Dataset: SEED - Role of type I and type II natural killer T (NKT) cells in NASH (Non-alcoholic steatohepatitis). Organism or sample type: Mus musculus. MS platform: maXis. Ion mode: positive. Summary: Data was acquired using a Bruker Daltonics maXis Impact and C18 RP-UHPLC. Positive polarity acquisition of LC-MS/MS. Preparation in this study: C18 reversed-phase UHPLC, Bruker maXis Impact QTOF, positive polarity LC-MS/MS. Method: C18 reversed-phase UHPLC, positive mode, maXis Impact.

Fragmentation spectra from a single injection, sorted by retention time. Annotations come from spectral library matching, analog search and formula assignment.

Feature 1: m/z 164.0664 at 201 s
164.0664:100[precursor] 122.0565:80 118.0617:37[C3H8N3O2+ loss of CH2O2] 94.0626:30 146.0556:30[C4H8N3O3+ loss of H2O] 104.0467:23 91.0518:22[C2H7N2O2+ loss of C2H3NO2] 119.0459:11[C3H7N2O3+ loss of CH3NO] 136.0723:10[C3H10N3O3+ loss of CO] 117.0533:10 105.0425:7 134.0568:5[C3H8N3O3+ loss of CH2O] 128.0453:4[C4H6N3O2+ loss of 2 H2O] 123.0607:4
ID: Level 4: C4H10N3O4+.

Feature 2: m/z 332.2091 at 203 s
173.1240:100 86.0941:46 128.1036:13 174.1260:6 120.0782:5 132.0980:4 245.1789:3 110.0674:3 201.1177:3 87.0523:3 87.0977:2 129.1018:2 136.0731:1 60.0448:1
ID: No confident match or formula.

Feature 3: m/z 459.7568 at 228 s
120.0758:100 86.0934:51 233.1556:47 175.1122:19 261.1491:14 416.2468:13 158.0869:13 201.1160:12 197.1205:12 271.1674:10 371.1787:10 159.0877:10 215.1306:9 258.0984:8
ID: No confident match or formula.

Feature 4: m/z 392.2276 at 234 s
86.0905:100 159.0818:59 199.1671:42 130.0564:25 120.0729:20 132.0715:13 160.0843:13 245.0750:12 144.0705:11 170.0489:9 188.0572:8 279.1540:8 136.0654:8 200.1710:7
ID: Unknown.

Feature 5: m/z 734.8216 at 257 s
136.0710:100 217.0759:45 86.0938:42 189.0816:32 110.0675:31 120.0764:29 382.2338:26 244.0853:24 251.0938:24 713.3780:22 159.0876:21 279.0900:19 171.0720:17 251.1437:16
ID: No annotation.

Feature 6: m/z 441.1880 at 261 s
177.0496:100[C5H9N2O5+] 145.0236:32[C4H5N2O4+] 178.0522:12 265.1466:10 149.0549:4 117.0304:3[C3H5N2O3+] 248.1194:3 146.0262:3 120.0784:3 86.0938:2 266.1461:2 303.2019:1 110.0676:1 159.0870:1
ID: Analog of Feruloylputrescine (COc1cc(C=CC(=O)NCCCCN)ccc1O); mass difference +176.0321, +C6H8O6. Formula C20H28N2O9, [M+H]+. The formula is firmer than the structure.

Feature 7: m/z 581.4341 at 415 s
581.4346:100[precursor] 311.2171:21[C16H32NaO4+] 293.2063:6[C16H30NaO3+] 312.2204:4 294.2097:1 313.2228:1
ID: Likely formula C32H62O7 ([M+Na]+, ion C32H62NaO7+).

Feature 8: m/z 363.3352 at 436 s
149.1067:100[C9H13N2+] 345.3250:84[C23H41N2+ loss of H2O] 363.3367:38[precursor] 346.3286:20 150.1116:11 346.2935:4 123.0437:4 347.3350:3
ID: Likely formula C23H42N2O ([M+H]+, ion C23H43N2O+).

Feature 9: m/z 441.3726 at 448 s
163.1477:100[C12H19+] 203.1793:88[C15H23+] 161.1321:83[C12H17+] 135.1164:77[C10H15+] 95.0853:73[C7H11+] 229.1948:69[C17H25+] 149.1321:66[C11H17+] 175.1479:66[C13H19+] 121.1007:63[C9H13+] 215.1793:60[C16H23+] 133.1006:58[C10H13+] 107.0850:56[C8H11+] 109.1008:56[C8H13+] 189.1635:56[C14H21+]
ID: C30H48O2, seen as [M+H]+. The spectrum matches Soyaspongenol C, CC1(C)C=CC2(C)CCC3(C)C(=CCC4C5(C)CCC(O)C(C)(CO)C5CCC43C)C2C1 (MSI level 2).

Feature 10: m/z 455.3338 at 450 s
455.3344:100[precursor] 115.0361:15[C3H8NaO3+] 363.2873:2 387.2635:1 116.0398:1 364.2881:1 405.2760:1
ID: Likely formula C24H48O6 ([M+Na]+, ion C24H48NaO6+).

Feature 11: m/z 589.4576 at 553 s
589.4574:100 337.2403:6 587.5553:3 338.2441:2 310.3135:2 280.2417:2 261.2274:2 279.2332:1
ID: Unassigned.

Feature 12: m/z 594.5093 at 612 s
279.2298:100[C18H31O2+] 263.2373:82[C18H31O+] 261.2209:78[C18H29O+] 541.4581:67[C36H61O3+ loss of 2 H2O + NH3] 95.0833:58 161.1320:49[C12H17+] 109.1005:45[C8H13+] 135.1169:44[C10H15+] 245.2258:39[C18H29+] 81.0706:38[C6H9+] 149.1328:37[C11H17+] 147.1160:37[C11H15+] 123.1165:37[C9H15+] 523.4477:36[C36H59O2+ loss of H9NO3]
ID: Likely formula C36H64O5 ([M+NH4]+, ion C36H68NO5+).

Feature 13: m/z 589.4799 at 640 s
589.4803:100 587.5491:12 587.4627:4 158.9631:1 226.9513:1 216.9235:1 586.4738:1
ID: Not annotated.

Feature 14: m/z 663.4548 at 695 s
495.2655:100[C30H40O4P+] 551.3272:81[C34H48O4P+] 607.3898:46[C38H56O4P+ loss of C4H8] 496.2702:43 439.2042:29[C26H32O4P+] 552.3316:28 663.4504:25[precursor] 608.3964:20 389.2506:15 607.4650:14 447.2931:13 438.2919:13 505.3340:12 621.4207:12
ID: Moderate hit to Tris(2,4-di-tert-butylphenyl)phosphate, CC(C)(C)c1ccc(OP(=O)(Oc2ccc(C(C)(C)C)cc2C(C)(C)C)Oc2ccc(C(C)(C)C)cc2C(C)(C)C)c(C(C)(C)C)c1; C42H63O4P as [M+H]+. The formula is firmer than the structure.
